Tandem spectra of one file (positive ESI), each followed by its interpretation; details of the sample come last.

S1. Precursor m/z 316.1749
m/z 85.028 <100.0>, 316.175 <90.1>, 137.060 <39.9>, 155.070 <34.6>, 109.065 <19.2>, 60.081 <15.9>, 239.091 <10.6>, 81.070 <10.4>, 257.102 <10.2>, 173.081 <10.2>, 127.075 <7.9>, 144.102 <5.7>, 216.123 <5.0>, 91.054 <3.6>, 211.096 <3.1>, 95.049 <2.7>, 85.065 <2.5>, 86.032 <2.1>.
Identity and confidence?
Fragments are those of a acylcarnitine. Mass fits CAR 8:2;O2, C15H25NO6, as [M+H]+. Only the carbons, unsaturation and extra oxygens of the chain are known. RT = 1.4 min.
Peak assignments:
- 60.081: C3H10N+
- 81.070: C6H9+
- 85.028: C4H5O2+
- 109.065: C7H9O+
- 127.075: C7H11O2+
- 137.060: C8H9O2+
- 144.102: C7H14NO2+
- 155.070: C8H11O3+
- 173.081: C8H13O4+
- 216.123: C10H18NO4+
- 239.091: C12H15O5+ (C3H11NO lost)
- 257.102: C12H17O6+ (C3H9N lost)
- 316.175: precursor

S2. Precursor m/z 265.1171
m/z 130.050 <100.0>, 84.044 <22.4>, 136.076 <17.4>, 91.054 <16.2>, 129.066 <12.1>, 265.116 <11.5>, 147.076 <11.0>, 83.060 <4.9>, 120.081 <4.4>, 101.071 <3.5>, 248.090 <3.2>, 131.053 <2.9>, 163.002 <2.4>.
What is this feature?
C13H16N2O4, seen as [M+H]+. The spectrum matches Phenylacetylglutamine, NC(=O)CCC(NC(=O)Cc1ccccc1)C(=O)O (MSI level 2). Belongs to Organic acids and derivatives > Carboxylic acids and derivatives. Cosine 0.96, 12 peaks. RT = 1.4 min.
Peak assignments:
- 83.060: C4H7N2+
- 84.044: C4H6NO+
- 91.054: C7H7+ benzyl/tropylium
- 101.071: C4H9N2O+
- 129.066: C5H9N2O2+
- 130.050: C5H8NO3+ from *C(CCC(N)=O)C(=O)O
- 136.076: C8H10NO+ from *NC(=O)Cc1ccccc1
- 147.076: C5H11N2O3+ from *NC(CCC(N)=O)C(=O)O
- 265.116: precursor

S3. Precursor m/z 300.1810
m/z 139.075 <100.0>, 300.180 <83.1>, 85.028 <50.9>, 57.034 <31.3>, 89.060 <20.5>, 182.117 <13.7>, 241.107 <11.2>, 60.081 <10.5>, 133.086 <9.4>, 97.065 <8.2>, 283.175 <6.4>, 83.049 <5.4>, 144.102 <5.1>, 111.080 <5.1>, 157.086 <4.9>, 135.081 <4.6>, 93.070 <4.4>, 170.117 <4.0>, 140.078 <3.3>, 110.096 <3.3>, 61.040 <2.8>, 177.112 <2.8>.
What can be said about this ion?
Level 3: CAR 8:2;O | C15H25NO5 | [M+H]+. Only the carbons, unsaturation and extra oxygens of the chain are known. RT = 1.6 min.
Peak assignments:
- 57.034: C3H5O+
- 60.081: C3H10N+
- 83.049: C5H7O+
- 85.028: C4H5O2+
- 89.060: C4H9O2+
- 93.070: C7H9+
- 97.065: C6H9O+
- 111.080: C7H11O+
- 133.086: C6H13O3+
- 135.081: C9H11O+
- 139.075: C8H11O2+
- 144.102: C7H14NO2+
- 157.086: C8H13O3+
- 170.117: C9H16NO2+
- 182.117: C10H16NO2+
- 241.107: C12H17O5+ (C3H9N lost)
- 300.180: precursor

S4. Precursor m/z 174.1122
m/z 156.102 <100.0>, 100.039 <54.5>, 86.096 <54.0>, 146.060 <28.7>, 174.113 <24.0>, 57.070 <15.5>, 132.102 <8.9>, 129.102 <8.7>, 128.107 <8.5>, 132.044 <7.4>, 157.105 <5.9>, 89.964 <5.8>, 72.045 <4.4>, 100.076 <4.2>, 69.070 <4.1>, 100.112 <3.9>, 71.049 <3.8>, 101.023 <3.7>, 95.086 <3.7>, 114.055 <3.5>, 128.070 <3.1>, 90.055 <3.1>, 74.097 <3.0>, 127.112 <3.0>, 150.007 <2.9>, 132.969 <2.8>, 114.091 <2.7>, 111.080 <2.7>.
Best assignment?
Composition C8H16NO3+; not identified further. RT = 1.4 min.
Peak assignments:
- 57.070: C4H9+
- 69.070: C5H9+
- 72.045: C3H6NO+
- 86.096: C5H12N+ (C3H4O3 lost)
- 100.039: C4H6NO2+ (C4H10O lost)
- 100.076: C5H10NO+ (C3H6O2 lost)
- 128.107: C7H14NO+ (CH2O2 lost)
- 132.102: C6H14NO2+ (C2H2O lost)
- 156.102: C8H14NO2+ (H2O lost)
- 174.113: precursor

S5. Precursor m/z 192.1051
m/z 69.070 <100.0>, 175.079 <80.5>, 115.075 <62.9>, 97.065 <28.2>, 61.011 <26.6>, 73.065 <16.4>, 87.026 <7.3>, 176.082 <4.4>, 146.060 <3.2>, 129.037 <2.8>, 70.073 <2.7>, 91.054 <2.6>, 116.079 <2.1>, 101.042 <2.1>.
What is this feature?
Composition C8H18NO2S+; not identified further. RT = 1.7 min.
Peak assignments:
- 61.011: C2H5S+
- 69.070: C5H9+
- 73.065: C4H9O+
- 87.026: C4H7S+
- 97.065: C6H9O+ (C2H9NOS lost)
- 115.075: C6H11O2+ (C2H7NS lost)
- 175.079: C8H15O2S+ (NH3 lost)

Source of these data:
Sample origin: Homo sapiens
MS platform: Q Exactive
Preparation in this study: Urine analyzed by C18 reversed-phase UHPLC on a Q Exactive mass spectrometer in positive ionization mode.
Method: C18 RP-UHPLC positive mode, Q Exactive
Clinical group: healthy
Material: urine
Study: SEED Grants - - Urine
Repository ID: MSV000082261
